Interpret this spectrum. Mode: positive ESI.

{"spectrum_id": 1, "selected_ion_mz": 545.2904, "precursor_charge": "1+", "peaks": [[119.0814, 61, "C4H11N2O2+"], [185.0917, 65, "C8H13N2O3+"], [195.0733, 110, "C4H11N4O5+"], [195.1115, 62, "C10H15N2O2+"], [199.1077, 92, "C9H15N2O3+"], [202.1153, 77], [203.0988, 39], [212.0995, 40], [213.0831, 104, "C4H13N4O6+"], [215.1375, 693, "C10H19N2O3+"], [216.1349, 40, "C9H18N3O3+"], [217.1481, 50], [230.0772, 39, "C8H12N3O5+"], [230.1120, 581, "C9H16N3O4+"], [231.1072, 87, "C8H15N4O4+"], [244.1246, 157, "C5H18N5O6+"], [245.1270, 61], [256.1394, 86], [274.1414, 41], [284.1158, 45], [287.1315, 51], [303.1618, 41], [313.1467, 42], [314.1316, 42], [316.1829, 238], [331.1623, 404, "C13H23N4O6+"], [332.1526, 169], [399.1757, 42, "C18H27N2O8+"], [428.2154, 39, "C18H30N5O7+"], [444.2319, 78, "C20H34N3O8+"], [527.2397, 84], [527.2814, 281, "C23H39N6O8+ (H2O lost)"], [528.2396, 78], [528.3027, 40], [543.2687, 80], [545.2899, 999, "C23H41N6O9+ precursor"]]}
Result: Ion C23H41N6O9+, likely [M+H]+ of C23H40N6O9; structure open. Estimated probability 0.92. Elutes at 1.5 min.

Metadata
Organism: Staphylococcus epidermidis
Mass spectrometer: maXis
Preparation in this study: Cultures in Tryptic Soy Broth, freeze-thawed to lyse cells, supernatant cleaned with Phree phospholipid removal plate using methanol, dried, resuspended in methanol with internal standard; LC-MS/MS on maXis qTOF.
Setting: healthy human skin isolate
Extract: methanol
Material: bacterial culture supernatant extract
Medium: Tryptic Soy Broth
Project: Staphylococcus healthy skin isolates
MassIVE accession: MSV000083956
